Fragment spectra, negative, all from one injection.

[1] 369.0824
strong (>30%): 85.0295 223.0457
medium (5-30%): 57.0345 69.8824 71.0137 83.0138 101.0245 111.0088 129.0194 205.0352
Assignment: C16H17O10-; most likely C16H18O10 as [M-H]-. No structure assigned. Confidence 1.00. Energy setting: 27.5.
Peak formulas, by exact mass: 57.0345 = C3H5O- | 71.0137 = C3H3O2- | 83.0138 = C4H3O2- | 85.0295 = C4H5O2- | 101.0245 = C4H5O3- | 111.0088 = C5H3O3- | 129.0194 = C5H5O4- | 205.0352 = C7H9O7- (loss of C9H8O3) | 223.0457 = C7H11O8- (loss of C9H6O2)
Candidates for C16H18O10 [M-H]-, with the chance of each: 0.09 COC(C(O)C(=O)O)C(O)C(OC(=O)C=Cc1ccc(O)cc1)C(=O)O (in silico) | 0.04 COC(C(OC(=O)C=Cc1ccc(O)cc1)C(=O)O)C(O)C(O)C(=O)O (in silico) | 0.87 other

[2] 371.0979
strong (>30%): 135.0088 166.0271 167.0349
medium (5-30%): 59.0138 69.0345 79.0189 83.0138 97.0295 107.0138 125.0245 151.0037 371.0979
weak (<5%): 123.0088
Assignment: C16H19O10-; most likely C16H20O10 as [M-H]-. No structure assigned. Likely class: Organooxygen compounds. Confidence 0.99. Energy setting: 27.5.
Peak formulas, by exact mass: 59.0138 = C2H3O2- | 69.0345 = C4H5O- | 79.0189 = C5H3O- | 83.0138 = C4H3O2- | 97.0295 = C5H5O2- | 125.0245 = C6H5O3- | 166.0271 = C8H6O4-• | 167.0349 = C8H7O4- | 371.0979 = C16H19O10- precursor
Candidates for C16H20O10 [M-H]-, with the chance of each: 0.13 COC(=O)c1cc(OC2OC(COC(C)=O)C(O)C(O)C2O)ccc1O (in silico) | 0.04 COC(=O)c1cc(O)ccc1OC1OC(COC(C)=O)C(O)C(O)C1O (in silico) | 0.83 other

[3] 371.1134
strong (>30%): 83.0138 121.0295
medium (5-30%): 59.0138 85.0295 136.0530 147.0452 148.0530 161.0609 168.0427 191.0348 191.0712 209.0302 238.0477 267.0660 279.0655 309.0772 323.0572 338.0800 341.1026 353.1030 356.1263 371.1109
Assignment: C20H19O7-; most likely C20H20O7 as [M-H]-. No structure assigned. Likely class: Furanoid lignans. Confidence 0.99. Energy setting: 27.5.
Peak formulas, by exact mass: 59.0138 = C2H3O2- | 83.0138 = C4H3O2- | 85.0295 = C4H5O2- | 121.0295 = C7H5O2- | 136.0530 = C8H8O2-• | 147.0452 = C9H7O2- | 148.0530 = C9H8O2-• | 161.0609 = C10H9O2- | 168.0427 = C8H8O4-• | 191.0348 = C10H7O4- (loss of C10H12O3) | 191.0712 = C11H11O3- (loss of C9H8O4) | 309.0772 = C18H13O5- (loss of C2H6O2) | 323.0572 = C18H11O6- (loss of C2H8O) | 353.1030 = C20H17O6- (loss of H2O) | 371.1109 = C20H19O7- precursor

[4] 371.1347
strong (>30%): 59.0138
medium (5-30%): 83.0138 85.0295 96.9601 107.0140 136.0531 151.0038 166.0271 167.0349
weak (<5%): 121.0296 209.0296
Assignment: Ion formula C17H23O9-; adduct and structure open. Confidence 0.91. Energy setting: 27.5.
Peak formulas, by exact mass: 59.0138 = C2H3O2- | 83.0138 = C4H3O2- | 85.0295 = C4H5O2- | 121.0296 = C7H5O2- | 166.0271 = C8H6O4-• | 167.0349 = C8H7O4-

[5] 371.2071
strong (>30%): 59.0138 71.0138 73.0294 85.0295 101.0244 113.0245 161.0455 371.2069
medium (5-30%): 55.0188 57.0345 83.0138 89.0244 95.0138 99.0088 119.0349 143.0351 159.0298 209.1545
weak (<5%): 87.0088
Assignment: C19H31O7-; most likely C19H32O7 as [M-H]-. No structure assigned. Confidence 0.99. Energy setting: 27.5.
Peak formulas, by exact mass: 55.0188 = C3H3O- | 57.0345 = C3H5O- | 59.0138 = C2H3O2- | 71.0138 = C3H3O2- | 73.0294 = C3H5O2- | 83.0138 = C4H3O2- | 85.0295 = C4H5O2- | 87.0088 = C3H3O3- | 89.0244 = C3H5O3- | 95.0138 = C5H3O2- | 99.0088 = C4H3O3- | 101.0244 = C4H5O3- | 113.0245 = C5H5O3- | 119.0349 = C4H7O4- | 143.0351 = C6H7O4- | 159.0298 = C6H7O5- | 161.0455 = C6H9O5- | 209.1545 = C13H21O2- (loss of C6H10O5) | 371.2069 = C19H31O7- precursor

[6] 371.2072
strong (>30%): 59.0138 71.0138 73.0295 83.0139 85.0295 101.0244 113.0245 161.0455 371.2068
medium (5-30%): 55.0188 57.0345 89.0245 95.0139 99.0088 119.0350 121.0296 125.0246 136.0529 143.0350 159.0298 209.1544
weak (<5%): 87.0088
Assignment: C19H31O7-; most likely C19H32O7 as [M-H]-. No structure assigned. Confidence 0.99. Energy setting: 27.5.
Peak formulas, by exact mass: 55.0188 = C3H3O- | 57.0345 = C3H5O- | 59.0138 = C2H3O2- | 71.0138 = C3H3O2- | 73.0295 = C3H5O2- | 83.0139 = C4H3O2- | 85.0295 = C4H5O2- | 87.0088 = C3H3O3- | 89.0245 = C3H5O3- | 95.0139 = C5H3O2- | 99.0088 = C4H3O3- | 101.0244 = C4H5O3- | 113.0245 = C5H5O3- | 119.0350 = C4H7O4- | 121.0296 = C7H5O2- | 125.0246 = C6H5O3- | 143.0350 = C6H7O4- | 159.0298 = C6H7O5- | 161.0455 = C6H9O5- | 209.1544 = C13H21O2- (loss of C6H10O5) | 371.2068 = C19H31O7- precursor

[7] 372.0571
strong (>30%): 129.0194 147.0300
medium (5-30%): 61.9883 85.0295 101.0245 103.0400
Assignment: Ion C14H14NO11-; neutral C14H15NO11, RDBE 8; structure open. Energy setting: 27.5.
Peak formulas, by exact mass: 85.0295 = C4H5O2- | 101.0245 = C4H5O3- | 103.0400 = C4H7O3- | 129.0194 = C5H5O4- | 147.0300 = C5H7O5-

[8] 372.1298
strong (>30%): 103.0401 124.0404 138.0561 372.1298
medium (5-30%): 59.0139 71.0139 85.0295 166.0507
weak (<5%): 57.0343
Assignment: Tentative composition C16H22NO9-. Confidence 0.86. Energy setting: 27.5.
Peak formulas, by exact mass: 57.0343 = C3H5O- | 59.0139 = C2H3O2- | 71.0139 = C3H3O2- | 85.0295 = C4H5O2- | 103.0401 = C4H7O3- | 124.0404 = C6H6NO2- | 138.0561 = C7H8NO2- | 166.0507 = C8H8NO3- | 372.1298 = C16H22NO9- precursor

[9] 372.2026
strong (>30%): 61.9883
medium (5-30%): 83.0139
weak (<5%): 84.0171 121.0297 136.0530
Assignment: Level 4: C18H30NO7-. Energy setting: 27.5.
Peak formulas, by exact mass: 83.0139 = C4H3O2- | 121.0297 = C7H5O2-

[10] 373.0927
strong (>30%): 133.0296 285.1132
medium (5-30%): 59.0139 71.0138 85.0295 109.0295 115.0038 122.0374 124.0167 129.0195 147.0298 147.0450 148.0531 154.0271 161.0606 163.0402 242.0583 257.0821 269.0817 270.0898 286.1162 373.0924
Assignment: C19H17O8-; most likely C19H18O8 as [M-H]-. No structure assigned. Confidence 0.99. Energy setting: 27.5.
Peak formulas, by exact mass: 59.0139 = C2H3O2- | 71.0138 = C3H3O2- | 85.0295 = C4H5O2- | 109.0295 = C6H5O2- | 115.0038 = C4H3O4- | 122.0374 = C7H6O2-• | 124.0167 = C6H4O3-• | 129.0195 = C5H5O4- | 133.0296 = C8H5O2- | 147.0298 = C5H7O5- | 147.0450 = C9H7O2- | 161.0606 = C10H9O2- | 163.0402 = C9H7O3- | 242.0583 = C14H10O4-• | 257.0821 = C15H13O4- (loss of C4H4O4) | 270.0898 = C16H14O4-• | 285.1132 = C17H17O4- (loss of C2O4) | 373.0924 = C19H17O8- precursor
Candidates for C19H18O8 [M-H]-, with the chance of each: 0.12 COc1cc(C2C(C(=O)O)C(C(=O)O)C2c2ccc(O)c(O)c2)ccc1O (in silico) | 0.04 COc1cc(C2CC3(C(=O)O)CC(C=CC(=O)O)=CC(O)=C3O2)ccc1O | 0.84 other

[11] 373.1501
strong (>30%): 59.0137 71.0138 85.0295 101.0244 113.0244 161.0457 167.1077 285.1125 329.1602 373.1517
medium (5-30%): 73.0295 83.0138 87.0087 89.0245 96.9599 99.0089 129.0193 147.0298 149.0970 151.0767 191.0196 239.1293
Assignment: C17H25O9-; most likely C17H26O9 as [M-H]-. No structure assigned. Confidence 0.92. Energy setting: 27.5.
Peak formulas, by exact mass: 59.0137 = C2H3O2- | 71.0138 = C3H3O2- | 73.0295 = C3H5O2- | 83.0138 = C4H3O2- | 85.0295 = C4H5O2- | 87.0087 = C3H3O3- | 89.0245 = C3H5O3- | 99.0089 = C4H3O3- | 101.0244 = C4H5O3- | 113.0244 = C5H5O3- | 129.0193 = C5H5O4- | 147.0298 = C5H7O5- | 149.0970 = C10H13O- | 151.0767 = C9H11O2- | 161.0457 = C6H9O5- | 167.1077 = C10H15O2- | 191.0196 = C6H7O7- (loss of C11H18O2) | 239.1293 = C13H19O4- (loss of C4H6O5) | 373.1517 = C17H25O9- precursor

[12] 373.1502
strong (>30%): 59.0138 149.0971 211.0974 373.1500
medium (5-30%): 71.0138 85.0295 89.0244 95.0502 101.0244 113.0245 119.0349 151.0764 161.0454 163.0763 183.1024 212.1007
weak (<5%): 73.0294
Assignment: C17H25O9-; most likely C17H26O9 as [M-H]-. No structure assigned. Confidence 0.96. Energy setting: 27.5.
Peak formulas, by exact mass: 59.0138 = C2H3O2- | 71.0138 = C3H3O2- | 73.0294 = C3H5O2- | 85.0295 = C4H5O2- | 89.0244 = C3H5O3- | 95.0502 = C6H7O- | 101.0244 = C4H5O3- | 113.0245 = C5H5O3- | 119.0349 = C4H7O4- | 149.0971 = C10H13O- | 151.0764 = C9H11O2- | 161.0454 = C6H9O5- | 163.0763 = C10H11O2- | 183.1024 = C10H15O3- (loss of C7H10O6) | 211.0974 = C11H15O4- (loss of C6H10O5) | 373.1500 = C17H25O9- precursor

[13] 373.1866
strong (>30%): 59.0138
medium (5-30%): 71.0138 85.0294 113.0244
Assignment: C18H29O8-; most likely C18H30O8 as [M-H]-. No structure assigned. Confidence 0.96. Energy setting: 27.5.
Peak formulas, by exact mass: 59.0138 = C2H3O2- | 71.0138 = C3H3O2- | 85.0294 = C4H5O2- | 113.0244 = C5H5O3-

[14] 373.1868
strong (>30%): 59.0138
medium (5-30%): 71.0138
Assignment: C18H29O8-; most likely C18H30O8 as [M-H]-. No structure assigned. Confidence 0.96. Energy setting: 27.5.
Peak formulas, by exact mass: 59.0138 = C2H3O2- | 71.0138 = C3H3O2-

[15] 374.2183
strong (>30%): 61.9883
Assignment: Ion formula C18H32NO7-; adduct and structure open. Confidence 0.93. Energy setting: 27.5.

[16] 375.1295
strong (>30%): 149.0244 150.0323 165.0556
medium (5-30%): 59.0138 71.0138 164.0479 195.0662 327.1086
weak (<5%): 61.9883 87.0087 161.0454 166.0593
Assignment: C16H23O10-; most likely C16H24O10 as [M-H]-. No structure assigned. Likely class: Organooxygen compounds. Confidence 1.00. Energy setting: 27.5.
Peak formulas, by exact mass: 59.0138 = C2H3O2- | 71.0138 = C3H3O2- | 87.0087 = C3H3O3- | 149.0244 = C8H5O3- | 150.0323 = C8H6O3-• | 161.0454 = C6H9O5- | 164.0479 = C9H8O3-• | 165.0556 = C9H9O3- | 195.0662 = C10H11O4- (loss of C6H12O6) | 327.1086 = C15H19O8- (loss of CH4O2)
Candidates for C16H24O10 [M-H]-, with the chance of each: 0.20 Guaiacylglycerol 2-glucoside, COc1cc(C(O)C(CO)OC2OC(CO)C(O)C(O)C2O)ccc1O | 0.05 COc1cc(C(CO)C(O)OC2OC(CO)C(O)C(O)C2O)ccc1O | 0.04 COc1cc(C(O)C(O)CO)ccc1OC1OC(CO)C(O)C(O)C1O | 0.71 other

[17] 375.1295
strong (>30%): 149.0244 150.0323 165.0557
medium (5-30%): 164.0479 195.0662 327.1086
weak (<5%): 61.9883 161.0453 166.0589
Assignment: C16H23O10-; most likely C16H24O10 as [M-H]-. No structure assigned. Likely class: Organooxygen compounds. Confidence 1.00. Energy setting: 27.5.
Peak formulas, by exact mass: 149.0244 = C8H5O3- | 150.0323 = C8H6O3-• | 161.0453 = C6H9O5- | 164.0479 = C9H8O3-• | 165.0557 = C9H9O3- | 195.0662 = C10H11O4- (loss of C6H12O6) | 327.1086 = C15H19O8- (loss of CH4O2)
Candidates for C16H24O10 [M-H]-, with the chance of each: 0.20 Guaiacylglycerol 2-glucoside, COc1cc(C(O)C(CO)OC2OC(CO)C(O)C(O)C2O)ccc1O | 0.05 COc1cc(C(CO)C(O)OC2OC(CO)C(O)C(O)C2O)ccc1O | 0.04 COc1cc(C(O)C(O)CO)ccc1OC1OC(CO)C(O)C(O)C1O | 0.71 other

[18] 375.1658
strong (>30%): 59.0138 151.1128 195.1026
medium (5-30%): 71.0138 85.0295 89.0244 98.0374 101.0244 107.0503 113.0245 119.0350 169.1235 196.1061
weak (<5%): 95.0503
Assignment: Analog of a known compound (CC(CCC1C(C(=O)O)=CC(=O)CC1(C)C)OC1OC(CO)C(O)C(O)C1O); mass difference -26.0157, -C2H2. Formula C17H28O9, [M-H]-. The scaffold is a hypothesis. Energy setting: 27.5.
Peak formulas, by exact mass: 59.0138 = C2H3O2- | 71.0138 = C3H3O2- | 85.0295 = C4H5O2- | 89.0244 = C3H5O3- | 101.0244 = C4H5O3- | 107.0503 = C7H7O- | 113.0245 = C5H5O3- | 119.0350 = C4H7O4- | 151.1128 = C10H15O- | 169.1235 = C10H17O2- | 195.1026 = C11H15O3- (loss of C6H12O6)

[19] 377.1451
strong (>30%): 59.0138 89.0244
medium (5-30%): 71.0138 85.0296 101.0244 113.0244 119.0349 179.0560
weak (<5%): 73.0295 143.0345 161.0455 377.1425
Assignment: C16H25O10-; most likely C16H26O10 as [M-H]-. No structure assigned. Confidence 0.98. Energy setting: 27.5.
Peak formulas, by exact mass: 59.0138 = C2H3O2- | 71.0138 = C3H3O2- | 73.0295 = C3H5O2- | 85.0296 = C4H5O2- | 89.0244 = C3H5O3- | 101.0244 = C4H5O3- | 113.0244 = C5H5O3- | 119.0349 = C4H7O4- | 143.0345 = C6H7O4- | 161.0455 = C6H9O5- | 179.0560 = C6H11O6- (loss of C10H14O4) | 377.1425 = C16H25O10- precursor

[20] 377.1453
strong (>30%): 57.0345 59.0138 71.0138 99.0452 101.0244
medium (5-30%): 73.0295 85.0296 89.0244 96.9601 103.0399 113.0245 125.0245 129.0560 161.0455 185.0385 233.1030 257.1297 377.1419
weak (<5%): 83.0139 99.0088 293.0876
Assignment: Ion formula C16H25O10-; adduct and structure open. Confidence 1.00. Energy setting: 27.5.
Peak formulas, by exact mass: 57.0345 = C3H5O- | 59.0138 = C2H3O2- | 71.0138 = C3H3O2- | 73.0295 = C3H5O2- | 83.0139 = C4H3O2- | 85.0296 = C4H5O2- | 89.0244 = C3H5O3- | 99.0088 = C4H3O3- | 99.0452 = C5H7O2- | 101.0244 = C4H5O3- | 103.0399 = C4H7O3- | 113.0245 = C5H5O3- | 125.0245 = C6H5O3- | 129.0560 = C6H9O3- | 161.0455 = C6H9O5- | 233.1030 = C10H17O6- (loss of C6H8O4) | 377.1419 = C16H25O10- precursor

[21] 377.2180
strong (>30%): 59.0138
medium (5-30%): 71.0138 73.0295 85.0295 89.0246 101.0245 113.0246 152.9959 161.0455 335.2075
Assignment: Ion formula C18H33O8-; adduct and structure open. Likely class: Fatty Acyls. Confidence 1.00. Energy setting: 27.5.
Peak formulas, by exact mass: 59.0138 = C2H3O2- | 71.0138 = C3H3O2- | 73.0295 = C3H5O2- | 85.0295 = C4H5O2- | 89.0246 = C3H5O3- | 101.0245 = C4H5O3- | 113.0246 = C5H5O3- | 161.0455 = C6H9O5- | 335.2075 = C16H31O7- (loss of C2H2O)

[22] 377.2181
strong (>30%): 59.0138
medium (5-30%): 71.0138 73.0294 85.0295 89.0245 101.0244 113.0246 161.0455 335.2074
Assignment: Ion formula C18H33O8-; adduct and structure open. Likely class: Fatty Acyls. Confidence 1.00. Energy setting: 27.5.
Peak formulas, by exact mass: 59.0138 = C2H3O2- | 71.0138 = C3H3O2- | 73.0294 = C3H5O2- | 85.0295 = C4H5O2- | 89.0245 = C3H5O3- | 101.0244 = C4H5O3- | 113.0246 = C5H5O3- | 161.0455 = C6H9O5- | 335.2074 = C16H31O7- (loss of C2H2O)

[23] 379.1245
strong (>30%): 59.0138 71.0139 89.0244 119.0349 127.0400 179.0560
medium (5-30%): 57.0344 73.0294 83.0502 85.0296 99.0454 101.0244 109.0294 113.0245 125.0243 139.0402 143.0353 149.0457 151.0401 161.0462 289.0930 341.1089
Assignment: Ion formula C15H23O11-; adduct and structure open. Confidence 1.00. Energy setting: 27.5.
Peak formulas, by exact mass: 57.0344 = C3H5O- | 59.0138 = C2H3O2- | 71.0139 = C3H3O2- | 73.0294 = C3H5O2- | 83.0502 = C5H7O- | 85.0296 = C4H5O2- | 89.0244 = C3H5O3- | 99.0454 = C5H7O2- | 101.0244 = C4H5O3- | 109.0294 = C6H5O2- | 113.0245 = C5H5O3- | 119.0349 = C4H7O4- | 125.0243 = C6H5O3- | 127.0400 = C6H7O3- | 139.0402 = C7H7O3- | 143.0353 = C6H7O4- | 149.0457 = C5H9O5- | 151.0401 = C8H7O3- | 161.0462 = C6H9O5- | 179.0560 = C6H11O6- | 289.0930 = C12H17O8- (loss of C3H6O3) | 341.1089 = C12H21O11- (loss of C3H2)

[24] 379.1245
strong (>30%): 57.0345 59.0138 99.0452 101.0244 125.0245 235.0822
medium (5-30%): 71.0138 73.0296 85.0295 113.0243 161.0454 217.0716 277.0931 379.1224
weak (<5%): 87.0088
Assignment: C15H23O11-; most likely C15H24O11 as [M-H]-. No structure assigned. Likely class: Saccharolipids. Confidence 0.99. Energy setting: 27.5.
Peak formulas, by exact mass: 57.0345 = C3H5O- | 59.0138 = C2H3O2- | 71.0138 = C3H3O2- | 73.0296 = C3H5O2- | 85.0295 = C4H5O2- | 87.0088 = C3H3O3- | 99.0452 = C5H7O2- | 101.0244 = C4H5O3- | 113.0243 = C5H5O3- | 125.0245 = C6H5O3- | 161.0454 = C6H9O5- | 217.0716 = C9H13O6- (loss of C6H10O5) | 235.0822 = C9H15O7- (loss of C6H8O4) | 277.0931 = C11H17O8- (loss of C4H6O3) | 379.1224 = C15H23O11- precursor

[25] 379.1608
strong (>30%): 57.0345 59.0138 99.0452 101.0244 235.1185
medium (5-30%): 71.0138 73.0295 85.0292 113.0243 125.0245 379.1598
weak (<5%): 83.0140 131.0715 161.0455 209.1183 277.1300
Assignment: Ion formula C16H27O10-; adduct and structure open. Likely class: Saccharolipids. Confidence 1.00. Energy setting: 27.5.
Peak formulas, by exact mass: 57.0345 = C3H5O- | 59.0138 = C2H3O2- | 71.0138 = C3H3O2- | 73.0295 = C3H5O2- | 83.0140 = C4H3O2- | 85.0292 = C4H5O2- | 99.0452 = C5H7O2- | 101.0244 = C4H5O3- | 113.0243 = C5H5O3- | 125.0245 = C6H5O3- | 131.0715 = C6H11O3- | 161.0455 = C6H9O5- | 209.1183 = C12H17O3- (loss of C4H10O7) | 235.1185 = C10H19O6- (loss of C6H8O4) | 277.1300 = C12H21O7- (loss of C4H6O3) | 379.1598 = C16H27O10- precursor

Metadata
Source given for the study: Melia azedarach
Mass spectrometer: Q Exactive
Dataset: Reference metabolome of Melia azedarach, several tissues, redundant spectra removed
